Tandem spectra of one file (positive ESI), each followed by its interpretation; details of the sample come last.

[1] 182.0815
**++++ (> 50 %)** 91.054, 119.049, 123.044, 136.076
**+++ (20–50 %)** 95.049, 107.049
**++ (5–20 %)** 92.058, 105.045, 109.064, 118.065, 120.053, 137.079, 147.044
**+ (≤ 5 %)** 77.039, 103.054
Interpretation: Putatively Tyrosine (C9H11NO3, [M+H]+): NC(Cc1ccc(O)cc1)C(=O)O. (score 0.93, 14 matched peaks). RT 20 s.
Peak formulas, by exact mass: 147.044 C9H7O2+ (loss of H2O + NH3) | 136.076 C8H10NO+ tyrosine immonium | 123.044 C7H7O2+ (loss of C2H5NO) | 119.049 C8H7O+ (loss of CH5NO2) | 118.065 C8H8N+ (loss of CH2O2 + H2O) | 109.064 C7H9O+ from *Cc1ccc(O)cc1 | 107.049 C7H7O+ hydroxybenzyl | 103.054 C8H7+ (loss of CH5NO3) | 95.049 C6H7O+ from *c1ccc(O)cc1 | 91.054 C7H7+ benzyl/tropylium | 77.039 C6H5+ phenyl

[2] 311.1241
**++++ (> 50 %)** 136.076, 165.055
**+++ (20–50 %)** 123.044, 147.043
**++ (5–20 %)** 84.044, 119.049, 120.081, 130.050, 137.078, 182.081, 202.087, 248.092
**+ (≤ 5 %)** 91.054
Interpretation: Neutral formula C14H18N2O6 ([M+H]+); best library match Glutamyltyrosine, SMILES NC(CCC(=O)NC(Cc1ccc(O)cc1)C(=O)O)C(=O)O. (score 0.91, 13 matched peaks). RT 30 s.
Peak formulas, by exact mass: 248.092 C13H14NO4+ (loss of CH5NO2) | 202.087 C12H12NO2+ | 182.081 C9H12NO3+ from *NC(Cc1ccc(O)cc1)C(=O)O | 165.055 C9H9O3+ from *C(Cc1ccc(O)cc1)C(=O)O | 147.043 C9H7O2+ | 136.076 C8H10NO+ tyrosine immonium | 130.050 C5H8NO3+ from *C(=O)CCC(N)C(=O)O | 123.044 C7H7O2+ | 119.049 C8H7O+ | 91.054 C7H7+ benzyl/tropylium | 84.044 C4H6NO+

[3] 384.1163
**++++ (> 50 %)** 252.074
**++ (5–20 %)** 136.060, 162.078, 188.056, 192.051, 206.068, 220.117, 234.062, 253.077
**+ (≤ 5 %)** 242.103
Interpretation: [M+H]+, C14H17N5O8, O=C(O)CC(Nc1ncnc2c1ncn2C1OC(CO)C(O)C1O)C(=O)O, S-N6-succinyladenosine [level 2] Stereochemistry is not determined. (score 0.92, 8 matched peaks). RT 38 s.
Peak formulas, by exact mass: 206.068 C8H8N5O2+ | 162.078 C7H8N5+ | 136.060 C4H10NO4+

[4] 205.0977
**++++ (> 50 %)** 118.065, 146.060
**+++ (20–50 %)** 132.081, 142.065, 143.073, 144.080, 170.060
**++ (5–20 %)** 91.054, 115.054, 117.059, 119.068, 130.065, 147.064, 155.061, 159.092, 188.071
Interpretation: C11H12N2O2, seen as [M+H]+. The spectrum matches Tryptophan, NC(Cc1c[nH]c2ccccc12)C(=O)O (MSI level 2). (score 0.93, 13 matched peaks). RT 53 s.
Peak formulas, by exact mass: 188.071 C11H10NO2+ (loss of NH3) | 170.060 C11H8NO+ (loss of H2O + NH3) | 159.092 C10H11N2+ tryptophan immonium | 146.060 C9H8NO+ (loss of C2H5NO) | 144.080 C10H10N+ (loss of CH3NO2) | 143.073 C10H9N+• | 142.065 C10H8N+ (loss of CH5NO2) | 132.081 C9H10N+ from *Cc1c[nH]c2ccccc12 | 130.065 C9H8N+ indolylmethyl (quinolinium) | 118.065 C8H8N+ from *c1c[nH]c2ccccc12 | 115.054 C9H7+ (loss of C2H6N2O2) | 91.054 C7H7+

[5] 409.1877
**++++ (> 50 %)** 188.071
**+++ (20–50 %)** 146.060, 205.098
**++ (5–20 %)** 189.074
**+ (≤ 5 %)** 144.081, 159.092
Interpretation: Ion formula C22H25N4O4+; adduct and structure open. Class: Indoles and derivatives. RT 55 s.
Peak formulas, by exact mass: 205.098 C11H13N2O2+ | 188.071 C11H10NO2+ | 159.092 C10H11N2+ | 146.060 C9H8NO+ | 144.081 C10H10N+
Possible structures for C11H12N2O2 [2M+H]+ (probability): Tryptophan, NC(Cc1c[nH]c2ccccc12)C(=O)O (30%) | none of these (70%)

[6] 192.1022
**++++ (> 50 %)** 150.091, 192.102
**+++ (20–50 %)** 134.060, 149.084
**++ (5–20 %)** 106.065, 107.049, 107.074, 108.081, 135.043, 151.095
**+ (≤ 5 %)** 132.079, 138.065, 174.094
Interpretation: Ion formula C11H14NO2+; adduct and structure open. RT 163 s.
Peak formulas, by exact mass: 192.102 C11H14NO2+ precursor | 150.091 C9H12NO+ (loss of C2H2O) | 149.084 C9H11NO+• | 135.043 C8H7O2+ (loss of C3H7N) | 134.060 C8H8NO+ (loss of C3H6O) | 108.081 C7H10N+ (loss of C4H4O2) | 107.074 C7H9N+• | 107.049 C7H7O+ (loss of C4H7NO) | 106.065 C7H8N+ (loss of C4H6O2)

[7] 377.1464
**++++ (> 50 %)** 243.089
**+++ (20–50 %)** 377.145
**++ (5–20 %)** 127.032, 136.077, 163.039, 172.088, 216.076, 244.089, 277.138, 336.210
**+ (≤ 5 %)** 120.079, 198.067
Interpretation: Tentative: Riboflavin (C17H20N4O6, [M+H]+), Cc1cc2nc3c(=O)[nH]c(=O)nc-3n(CC(O)C(O)C(O)CO)c2cc1C, or a close isomer. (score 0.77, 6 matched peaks). RT 197 s.
Peak formulas, by exact mass: 377.145 C17H21N4O6+ precursor | 243.089 C12H11N4O2+ | 198.067 C11H8N3O+ | 172.088 C12H12O+•

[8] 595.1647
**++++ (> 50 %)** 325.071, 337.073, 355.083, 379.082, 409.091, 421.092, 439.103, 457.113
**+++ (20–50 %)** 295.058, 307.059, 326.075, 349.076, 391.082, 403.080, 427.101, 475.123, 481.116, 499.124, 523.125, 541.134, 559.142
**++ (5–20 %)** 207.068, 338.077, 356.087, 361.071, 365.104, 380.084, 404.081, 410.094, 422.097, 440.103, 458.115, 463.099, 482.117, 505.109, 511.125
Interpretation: Neutral formula C27H30O15 ([M+H]+); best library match Vicenin 2, SMILES O=c1cc(-c2ccc(O)cc2)oc2c(C3OC(CO)C(O)C(O)C3O)c(O)c(C3OC(CO)C(O)C(O)C3O)c(O)c12. Ambiguous: 5,7-dihydroxy-3-(4-hydroxyphenyl)-6,8-bis[3,4,5-trihydroxy-6-(hydroxymethyl)oxan-2-yl]chromen-4-one (O=c1c(-c2ccc(O)cc2)coc2c(C3OC(CO)C(O)C(O)C3O)c(O)c(C3OC(CO)C(O)C(O)C3O)c(O)c12) fits too. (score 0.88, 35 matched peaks). RT 201 s.
Peak formulas, by exact mass: 541.134 C27H25O12+ (loss of 3 H2O) | 523.125 C27H23O11+ (loss of H8O4) | 511.125 C26H23O11+ (loss of CH8O4) | 499.124 C25H23O11+ (loss of C2H8O4) | 475.123 C23H23O11+ | 457.113 C23H21O10+ | 355.083 C19H15O7+ | 349.076 C13H17O11+ | 325.071 C18H13O6+ | 307.059 C18H11O5+

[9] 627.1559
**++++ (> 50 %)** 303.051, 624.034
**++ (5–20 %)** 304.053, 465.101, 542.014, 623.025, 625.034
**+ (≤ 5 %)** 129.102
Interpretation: Ion formula C27H31O17+; adduct and structure open. RT 212 s.
Peak formulas, by exact mass: 303.051 C15H11O7+
Possible structures (probability): Delphinidin 3,5-diglucoside, OCC1OC(Oc2cc3c(OC4OC(CO)C(O)C(O)C4O)cc(O)cc3[o+]c2-c2cc(O)c(O)c(O)c2)C(O)C(O)C1O as [M]+ (18%) | q-Gal-glu, O=c1c(OC2OC(CO)C(O)C(O)C2O)c(-c2ccc(O)c(O)c2)oc2cc(OC3OC(CO)C(O)C(O)C3O)cc(O)c12 as [M+H]+ (8%) | none of these (74%)

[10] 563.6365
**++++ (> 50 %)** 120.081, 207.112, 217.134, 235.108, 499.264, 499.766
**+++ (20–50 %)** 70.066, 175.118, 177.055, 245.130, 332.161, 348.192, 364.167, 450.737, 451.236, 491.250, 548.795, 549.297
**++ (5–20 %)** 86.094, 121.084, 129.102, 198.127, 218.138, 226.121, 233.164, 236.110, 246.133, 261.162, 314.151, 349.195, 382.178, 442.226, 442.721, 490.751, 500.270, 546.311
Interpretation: No confident match or formula. RT 245 s.

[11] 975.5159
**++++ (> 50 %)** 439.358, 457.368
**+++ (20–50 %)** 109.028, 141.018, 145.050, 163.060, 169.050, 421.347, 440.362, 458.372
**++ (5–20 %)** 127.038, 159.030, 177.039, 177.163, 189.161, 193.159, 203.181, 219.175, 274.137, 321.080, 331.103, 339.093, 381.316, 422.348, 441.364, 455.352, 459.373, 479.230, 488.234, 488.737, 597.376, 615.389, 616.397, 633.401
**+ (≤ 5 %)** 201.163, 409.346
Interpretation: C48H79O20+; most likely C48H78O20 as [M+H]+. No structure assigned. RT 323 s.
Peak formulas, by exact mass: 633.401 C36H57O9+ | 615.389 C36H55O8+ | 488.234 C34H32O3+• | 479.230 C25H35O9+ | 457.368 C30H49O3+ | 455.352 C30H47O3+ | 439.358 C30H47O2+ | 421.347 C30H45O+ | 409.346 C29H45O+ | 381.316 C27H41O+ | 339.093 C12H19O11+ | 331.103 C14H19O9+ | 219.175 C15H23O+ | 193.159 C13H21O+ | 177.039 C6H9O6+ | 169.050 C8H9O4+ | 163.060 C6H11O5+ | 159.030 C6H7O5+ | 145.050 C6H9O4+ | 141.018 C6H5O4+ | 109.028 C6H5O2+

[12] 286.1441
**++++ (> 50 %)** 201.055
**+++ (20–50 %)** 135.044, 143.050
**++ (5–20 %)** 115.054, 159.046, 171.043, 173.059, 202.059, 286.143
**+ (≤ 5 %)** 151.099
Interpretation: C17H19NO3, seen as [M+H]+. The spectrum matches Piperine, O=C(C=CC=Cc1ccc2c(c1)OCO2)N1CCCCC1 (MSI level 2). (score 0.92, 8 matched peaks). RT 362 s.
Peak formulas, by exact mass: 286.143 C17H20NO3+ precursor | 201.055 C12H9O3+ from *C(=O)C=CC=Cc1ccc2c(c1)OCO2 | 173.059 C11H9O2+ from *C=CC=Cc1ccc2c(c1)OCO2 | 143.050 C10H7O+ | 135.044 C8H7O2+ | 115.054 C9H7+

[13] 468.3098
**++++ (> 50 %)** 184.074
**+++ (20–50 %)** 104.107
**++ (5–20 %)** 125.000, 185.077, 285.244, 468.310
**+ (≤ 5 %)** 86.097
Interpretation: LPC 14:0, C22H46NO7P, [M+H]+; lysophosphatidylcholine by its class-specific fragments. RT 385 s.
Peak formulas, by exact mass: 468.310 C22H47NO7P+ precursor | 184.074 C5H15NO4P+ | 125.000 C2H6O4P+ | 104.107 C5H14NO+ | 86.097 C5H12N+

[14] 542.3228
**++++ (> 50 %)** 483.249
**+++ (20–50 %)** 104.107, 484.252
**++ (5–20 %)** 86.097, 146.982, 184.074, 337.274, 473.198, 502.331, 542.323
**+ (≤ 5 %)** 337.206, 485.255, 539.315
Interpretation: C26H50NNaO7P+; most likely C26H50NO7P as [M+Na]+. No structure assigned. RT 409 s.
Peak formulas, by exact mass: 542.323 C26H50NNaO7P+ precursor | 502.331 C26H49NO6P+ (loss of HNaO) | 483.249 C23H41NaO7P+ (loss of C3H9N) | 337.274 C21H37O3+ | 146.982 C2H5NaO4P+ | 104.107 C5H14NO+ | 86.097 C5H12N+

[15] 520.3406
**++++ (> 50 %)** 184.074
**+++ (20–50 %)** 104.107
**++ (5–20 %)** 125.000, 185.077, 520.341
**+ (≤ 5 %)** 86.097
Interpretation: LPC 18:2, C26H50NO7P, [M+H]+; lysophosphatidylcholine by its class-specific fragments. RT 411 s.
Peak formulas, by exact mass: 520.341 C26H51NO7P+ precursor | 184.074 C5H15NO4P+ | 125.000 C2H6O4P+ | 104.107 C5H14NO+ | 86.097 C5H12N+

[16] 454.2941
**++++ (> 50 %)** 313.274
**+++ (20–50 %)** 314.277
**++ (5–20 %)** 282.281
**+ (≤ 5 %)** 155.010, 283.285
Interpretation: Fragments are those of a lysophosphatidylethanolamine. Mass fits LPE 16:0, C21H44NO7P, as [M+H]+. The spectrum gives chain length, not branching or attachment site. RT 419 s.
Peak formulas, by exact mass: 313.274 C19H37O3+ | 282.281 C18H36NO+ | 155.010 C3H8O5P+

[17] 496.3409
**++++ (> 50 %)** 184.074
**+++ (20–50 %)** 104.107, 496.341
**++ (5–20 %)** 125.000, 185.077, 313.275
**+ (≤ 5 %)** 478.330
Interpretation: Level 3: LPC 16:0 | C24H50NO7P | [M+H]+. RT 421 s.
Peak formulas, by exact mass: 496.341 C24H51NO7P+ precursor | 478.330 C24H49NO6P+ (loss of H2O) | 313.275 C19H37O3+ | 184.074 C5H15NO4P+ | 125.000 C2H6O4P+ | 104.107 C5H14NO+

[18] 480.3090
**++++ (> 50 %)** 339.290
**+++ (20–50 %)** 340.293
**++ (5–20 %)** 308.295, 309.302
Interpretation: Lipid: LPE 18:1 (C23H46NO7P, [M+H]+). RT 429 s.
Peak formulas, by exact mass: 339.290 C21H39O3+ | 308.295 C20H38NO+

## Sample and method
Source given for the study: food metagenome
MS platform: maXis
Sample metadata: setting: solid material, frozen; food category: food_source_fungi; method: C18 reverse phase UHPLC, ESI positive, Bruker maXis impact HD; material: Mushrooms_cooked_from_fresh_NS_as_to_fat_added_in_cooking; extract: ethanol-water (19:1)
Study: GFOP - Food - Beverage - Data set 1
Accession: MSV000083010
